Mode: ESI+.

{"title": "F1", "parentMz": 1047.7325, "z": "1+", "mass_to_charge": [50.968, 86.096, 89.028, 104.107, 184.073, 262.246, 463.855, 524.371, 670.907, 704.513], "I": [4, 17, 4, 100, 87, 5, 4, 34, 5, 5], "ion": ["", "C5H12N+", "", "C5H14NO+", "C5H15NO4P+", "", "", "", "", ""]}
-> Composition C52H109N2O14P2+; not identified further. Class: Glycerophospholipids. Estimated probability 0.99. tR 413 s.

{"title": "F2", "parentMz": 496.3401, "z": "1+", "mass_to_charge": [57.070, 62.060, 71.086, 85.102, 90.977, 95.085, 104.107, 155.011, 184.074, 324.326, 355.280, 355.321, 356.324, 478.326], "I": [6, 24, 12, 7, 3, 4, 7, 14, 28, 4, 5, 100, 15, 3], "ion": ["C4H9+", "C2H8NO+", "C5H11+", "C6H13+", "", "C7H11+", "C5H14NO+", "C3H8O5P+", "C5H15NO4P+", "", "", "C22H43O3+", "", ""]}
-> Composition C24H51NO7P+; not identified further. Estimated probability 1.00. tR 428 s.

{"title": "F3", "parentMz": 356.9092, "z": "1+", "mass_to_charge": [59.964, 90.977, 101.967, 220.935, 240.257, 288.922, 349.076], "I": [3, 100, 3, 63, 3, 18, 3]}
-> No confident match or formula. tR 410 s.

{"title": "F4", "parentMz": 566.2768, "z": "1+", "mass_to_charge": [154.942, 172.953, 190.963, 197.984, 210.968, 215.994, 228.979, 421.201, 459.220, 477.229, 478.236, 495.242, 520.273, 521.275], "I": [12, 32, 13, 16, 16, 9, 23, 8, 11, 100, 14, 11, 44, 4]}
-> No confident match or formula. tR 408 s.

{"title": "F5", "parentMz": 574.3868, "z": "1+", "mass_to_charge": [60.081, 86.097, 104.107, 105.110, 115.119, 125.000, 163.017, 184.074, 310.349, 339.209, 574.386], "I": [6, 18, 80, 2, 1, 6, 1, 100, 1, 2, 7], "ion": ["C3H10N+", "C5H12N+", "C5H14NO+", "", "", "C2H6O4P+", "", "C5H15NO4P+", "", "", "C30H57NO7P+ precursor"]}
-> lysophosphatidylcholine; LPC 22:3; C30H56NO7P; [M+H]+. The chain is known only by its carbons and double bonds. tR 408 s.

{"title": "F6", "parentMz": 466.3292, "z": "1+", "mass_to_charge": [58.066, 69.070, 83.086, 84.081, 97.101, 142.026, 155.011, 294.315, 295.319, 312.325, 313.329, 392.293, 448.319, 466.330], "I": [3, 3, 3, 11, 3, 2, 9, 100, 9, 46, 4, 5, 21, 22], "ion": ["", "", "", "C5H10N+", "", "", "C3H8O5P+", "C20H40N+", "", "C20H42NO+", "", "C20H43NO4P+ (loss of C3H6O2)", "C23H47NO5P+ (loss of H2O)", "C23H49NO6P+ precursor"]}
-> Ion C23H49NO6P+, likely [M+H]+ of C23H48NO6P; structure open. Estimated probability 0.97. tR 418 s.

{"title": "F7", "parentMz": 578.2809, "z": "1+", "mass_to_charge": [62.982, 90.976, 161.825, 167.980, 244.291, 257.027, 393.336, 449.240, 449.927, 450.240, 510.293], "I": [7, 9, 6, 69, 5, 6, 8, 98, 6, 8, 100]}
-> Unknown. tR 420 s.

{"title": "F8", "parentMz": 963.6409, "z": "1+", "mass_to_charge": [62.060, 71.086, 95.086, 155.010, 216.063, 310.310, 341.306, 342.309, 421.270, 464.314, 465.315, 482.325, 483.330, 855.222], "I": [26, 2, 2, 4, 3, 10, 100, 8, 4, 15, 2, 20, 3, 2], "ion": ["C2H8NO+", "", "", "", "", "C20H40NO+", "C21H41O3+", "", "", "C23H47NO6P+", "", "C23H49NO7P+", "", ""]}
-> Composition C46H97N2O14P2+; not identified further. Class: Glycerophospholipids. Estimated probability 0.96. tR 409 s.

{"title": "F9", "parentMz": 550.3860, "z": "1+", "mass_to_charge": [60.081, 86.097, 104.107, 105.110, 125.000, 184.074, 185.077, 367.320, 462.269, 532.374, 550.387], "I": [6, 19, 73, 2, 8, 100, 2, 1, 1, 4, 10], "ion": ["C3H10N+", "C5H12N+", "C5H14NO+", "", "C2H6O4P+", "C5H15NO4P+", "", "", "", "", "C28H57NO7P+ precursor"]}
-> Level 3: LPC 20:1 | C28H56NO7P | [M+H]+. tR 417 s.

{"title": "F10", "parentMz": 441.3729, "z": "1+", "mass_to_charge": [81.070, 95.086, 107.086, 109.101, 111.081, 121.101, 135.117, 149.133, 161.133, 163.148, 175.148, 189.164, 203.180, 423.363], "I": [41, 100, 50, 65, 45, 48, 69, 47, 50, 67, 43, 45, 72, 54], "ion": ["C6H9+", "C7H11+", "C8H11+", "C8H13+", "C7H11O+", "C9H13+", "C10H15+", "C11H17+", "C12H17+", "C12H19+", "C13H19+", "C14H21+", "C15H23+", "C30H47O+ (loss of H2O)"]}
-> Composition C30H49O2+; not identified further. Class: Prenol lipids. Estimated probability 1.00. tR 422 s.

{"title": "F11", "parentMz": 538.3868, "z": "1+", "mass_to_charge": [60.081, 86.097, 90.976, 104.107, 116.071, 125.000, 184.073, 185.078, 332.845, 350.009, 501.074, 520.375, 538.386], "I": [1, 20, 2, 83, 2, 7, 100, 2, 1, 1, 1, 3, 12], "ion": ["", "C5H12N+", "", "C5H14NO+", "", "C2H6O4P+", "C5H15NO4P+", "", "", "", "", "", "C27H57NO7P+ precursor"]}
-> Fragments are those of a lysophosphatidylcholine. Mass fits LPC 19:0, C27H56NO7P, as [M+H]+. tR 431 s.

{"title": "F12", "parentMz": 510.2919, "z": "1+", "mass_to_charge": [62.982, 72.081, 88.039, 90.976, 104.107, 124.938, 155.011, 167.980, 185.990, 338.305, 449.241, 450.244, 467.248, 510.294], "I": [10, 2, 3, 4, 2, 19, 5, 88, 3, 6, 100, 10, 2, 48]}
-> Unknown. tR 419 s.

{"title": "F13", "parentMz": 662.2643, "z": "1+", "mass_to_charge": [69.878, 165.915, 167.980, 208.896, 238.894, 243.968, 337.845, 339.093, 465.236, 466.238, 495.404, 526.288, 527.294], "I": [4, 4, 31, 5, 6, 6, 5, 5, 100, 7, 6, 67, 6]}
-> No confident match or formula. tR 409 s.

{"title": "F14", "parentMz": 512.4175, "z": "1+", "mass_to_charge": [57.070, 71.086, 85.101, 87.044, 89.060, 90.977, 104.107, 105.110, 133.086, 177.113, 358.713, 398.965, 451.256, 495.388], "I": [26, 22, 11, 5, 100, 24, 27, 7, 49, 10, 5, 5, 6, 8], "ion": ["C4H9+", "C5H11+", "C6H13+", "C4H7O2+", "C4H9O2+", "", "", "", "C6H13O3+", "C8H17O4+", "", "", "", "C26H55O8+ (loss of NH3)"]}
-> Composition C26H58NO8+; not identified further. Estimated probability 1.00. tR 423 s.

{"title": "F15", "parentMz": 426.3579, "z": "1+", "mass_to_charge": [57.070, 60.081, 69.070, 81.070, 83.086, 85.029, 86.032, 95.086, 97.101, 121.101, 144.102, 367.285, 426.358], "I": [1, 11, 1, 2, 1, 100, 2, 2, 1, 1, 3, 2, 39], "ion": ["", "C3H10N+", "", "", "", "C4H5O2+", "", "", "", "", "", "", "C25H48NO4+ precursor"]}
-> Composition C25H48NO4+; not identified further. Estimated probability 1.00. tR 407 s.

{"title": "F16", "parentMz": 576.4025, "z": "1+", "mass_to_charge": [82.085, 86.097, 90.977, 104.107, 125.000, 184.074, 186.073, 195.994, 260.941, 424.961, 576.399], "I": [3, 16, 8, 78, 4, 100, 3, 3, 4, 3, 6], "ion": ["", "C5H12N+", "", "C5H14NO+", "", "C5H15NO4P+", "", "", "", "", "C30H59NO7P+ precursor"]}
-> Lipid: LPC 22:2 (C30H58NO7P, [M+H]+). tR 429 s.

{"title": "F17", "parentMz": 1069.7174, "z": "1+", "mass_to_charge": [60.081, 86.097, 104.107, 105.110, 146.982, 341.306, 487.280, 488.287, 546.353, 547.359], "I": [1, 15, 100, 2, 8, 5, 25, 3, 21, 2], "ion": ["", "C5H12N+", "C5H14NO+", "", "C2H5NaO4P+", "", "", "", "", ""]}
-> Composition C52H108N2NaO14P2+; not identified further. Class: Glycerophospholipids. Estimated probability 0.99. tR 412 s.

{"title": "F18", "parentMz": 600.4016, "z": "1+", "mass_to_charge": [71.086, 86.096, 89.060, 104.107, 119.888, 125.000, 133.086, 184.073, 193.970, 291.309, 341.306, 587.809, 600.399], "I": [4, 21, 11, 87, 2, 9, 4, 100, 2, 3, 4, 3, 5], "ion": ["", "C5H12N+", "", "C5H14NO+", "", "C2H6O4P+", "", "C5H15NO4P+", "", "", "", "", "C32H59NO7P+ precursor"]}
-> LPC 24:4, C32H58NO7P, [M+H]+; lysophosphatidylcholine by its class-specific fragments. tR 420 s.

{"title": "F19", "parentMz": 452.3735, "z": "1+", "mass_to_charge": [55.055, 57.070, 60.081, 69.070, 83.086, 85.029, 90.977, 95.086, 97.101, 111.117, 144.102, 183.781, 280.299, 452.374], "I": [2, 1, 15, 9, 3, 100, 2, 5, 5, 1, 2, 1, 2, 49], "ion": ["", "", "C3H10N+", "C5H9+", "", "C4H5O2+", "", "C7H11+", "C7H13+", "", "", "", "", "C27H50NO4+ precursor"]}
-> Composition C27H50NO4+; not identified further. Class: Fatty Acyls. Estimated probability 1.00. tR 419 s.

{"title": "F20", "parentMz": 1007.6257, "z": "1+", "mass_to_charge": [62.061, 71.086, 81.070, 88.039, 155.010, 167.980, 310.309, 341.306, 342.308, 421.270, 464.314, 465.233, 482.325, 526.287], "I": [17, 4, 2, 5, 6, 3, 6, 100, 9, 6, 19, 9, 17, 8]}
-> No annotation. tR 408 s.
